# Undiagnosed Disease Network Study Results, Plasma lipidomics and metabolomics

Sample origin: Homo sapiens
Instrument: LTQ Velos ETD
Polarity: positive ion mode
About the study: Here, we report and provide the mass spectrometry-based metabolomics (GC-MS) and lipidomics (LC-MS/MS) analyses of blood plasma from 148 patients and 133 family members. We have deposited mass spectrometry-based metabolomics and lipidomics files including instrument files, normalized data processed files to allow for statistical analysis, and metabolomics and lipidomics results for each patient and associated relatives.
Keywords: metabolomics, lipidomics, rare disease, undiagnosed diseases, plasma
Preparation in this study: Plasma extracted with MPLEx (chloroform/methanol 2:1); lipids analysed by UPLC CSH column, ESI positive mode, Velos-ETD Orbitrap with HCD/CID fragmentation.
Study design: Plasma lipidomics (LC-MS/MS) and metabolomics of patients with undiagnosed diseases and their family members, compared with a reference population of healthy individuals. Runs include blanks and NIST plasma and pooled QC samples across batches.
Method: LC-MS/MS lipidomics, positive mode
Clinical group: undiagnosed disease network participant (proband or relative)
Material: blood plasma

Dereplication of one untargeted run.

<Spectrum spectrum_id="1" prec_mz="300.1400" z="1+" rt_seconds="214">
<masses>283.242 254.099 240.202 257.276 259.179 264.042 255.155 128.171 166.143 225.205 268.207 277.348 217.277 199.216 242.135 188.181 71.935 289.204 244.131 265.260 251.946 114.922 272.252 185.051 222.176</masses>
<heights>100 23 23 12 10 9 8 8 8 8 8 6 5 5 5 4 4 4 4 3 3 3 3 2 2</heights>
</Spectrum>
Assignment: Unassigned.

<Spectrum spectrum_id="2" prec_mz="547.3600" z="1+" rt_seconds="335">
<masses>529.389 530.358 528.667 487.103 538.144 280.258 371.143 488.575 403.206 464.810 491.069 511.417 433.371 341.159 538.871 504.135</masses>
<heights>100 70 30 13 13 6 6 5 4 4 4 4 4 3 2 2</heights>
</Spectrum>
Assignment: No confident match or formula.

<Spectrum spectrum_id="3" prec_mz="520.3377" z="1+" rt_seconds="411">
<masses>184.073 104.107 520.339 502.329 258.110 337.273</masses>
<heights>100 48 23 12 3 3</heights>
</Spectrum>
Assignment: [M+H]+ of LPC 18:2, C26H50NO7P (rule-based lipid annotation). Double-bond position and branching are not determined.
Fragment ions: 520.339 precursor; 502.329 C26H49NO6P+; 184.073 C5H15NO4P+; 104.107 C5H14NO+

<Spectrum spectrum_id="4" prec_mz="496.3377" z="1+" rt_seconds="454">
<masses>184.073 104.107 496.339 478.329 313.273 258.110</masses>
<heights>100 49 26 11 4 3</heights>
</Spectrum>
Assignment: [M+H]+ of LPC 16:0, C24H50NO7P (rule-based lipid annotation).
Fragment ions: 496.339 precursor; 478.329 C24H49NO6P+; 184.073 C5H15NO4P+; 104.107 C5H14NO+

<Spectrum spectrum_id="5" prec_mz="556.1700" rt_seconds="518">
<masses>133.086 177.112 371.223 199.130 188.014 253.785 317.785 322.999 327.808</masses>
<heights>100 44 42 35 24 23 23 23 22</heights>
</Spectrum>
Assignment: No confident match or formula.

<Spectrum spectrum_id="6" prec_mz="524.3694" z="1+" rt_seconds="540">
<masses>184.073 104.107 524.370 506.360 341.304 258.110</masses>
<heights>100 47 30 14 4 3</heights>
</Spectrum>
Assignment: LPC 18:0, C26H54NO7P, [M+H]+; lysophosphatidylcholine by its class-specific fragments. Branching and the place of the chain on the backbone are not determined.
Fragment ions: 524.370 precursor; 506.360 C26H53NO6P+; 184.073 C5H15NO4P+; 104.107 C5H14NO+

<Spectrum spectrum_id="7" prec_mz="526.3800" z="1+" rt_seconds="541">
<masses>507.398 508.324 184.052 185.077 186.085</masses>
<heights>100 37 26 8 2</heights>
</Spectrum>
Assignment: Unknown.

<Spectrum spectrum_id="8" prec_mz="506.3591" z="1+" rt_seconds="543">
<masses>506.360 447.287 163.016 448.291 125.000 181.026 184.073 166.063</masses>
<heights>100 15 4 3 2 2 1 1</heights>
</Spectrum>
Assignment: Lipid LPC O-18:2 (C26H52NO6P, [M+H]+), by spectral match.
Fragment ions: 506.360 precursor; 447.287 C23H44O6P+; 184.073 C5H15NO4P+; 181.026 C5H10O5P+; 163.016 C5H8O4P+; 125.000 C2H6O4P+

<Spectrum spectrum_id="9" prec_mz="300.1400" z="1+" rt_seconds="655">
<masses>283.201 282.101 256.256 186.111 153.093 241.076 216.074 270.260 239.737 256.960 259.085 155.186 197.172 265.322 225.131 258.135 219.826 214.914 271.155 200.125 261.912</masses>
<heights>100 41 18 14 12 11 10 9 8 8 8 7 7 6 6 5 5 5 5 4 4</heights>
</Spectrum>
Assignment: Unknown.

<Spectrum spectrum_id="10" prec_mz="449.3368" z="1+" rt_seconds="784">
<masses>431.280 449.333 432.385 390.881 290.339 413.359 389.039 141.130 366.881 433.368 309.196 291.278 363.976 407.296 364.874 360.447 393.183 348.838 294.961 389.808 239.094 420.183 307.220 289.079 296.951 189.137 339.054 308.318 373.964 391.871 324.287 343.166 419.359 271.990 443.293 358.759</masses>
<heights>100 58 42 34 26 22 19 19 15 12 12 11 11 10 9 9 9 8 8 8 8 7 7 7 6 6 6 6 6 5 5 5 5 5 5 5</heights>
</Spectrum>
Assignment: Unknown.

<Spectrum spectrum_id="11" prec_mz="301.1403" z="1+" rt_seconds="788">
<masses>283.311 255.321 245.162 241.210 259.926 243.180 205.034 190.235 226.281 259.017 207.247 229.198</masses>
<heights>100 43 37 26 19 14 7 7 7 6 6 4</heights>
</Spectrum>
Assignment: Unassigned.

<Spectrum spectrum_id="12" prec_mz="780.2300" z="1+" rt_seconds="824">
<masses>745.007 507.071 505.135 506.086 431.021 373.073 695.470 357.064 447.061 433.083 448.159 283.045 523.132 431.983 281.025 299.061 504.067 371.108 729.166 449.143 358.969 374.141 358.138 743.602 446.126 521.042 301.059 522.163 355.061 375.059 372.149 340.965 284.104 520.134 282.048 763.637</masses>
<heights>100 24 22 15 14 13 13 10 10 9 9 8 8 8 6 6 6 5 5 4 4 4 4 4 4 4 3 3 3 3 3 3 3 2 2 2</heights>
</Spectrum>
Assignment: No annotation.
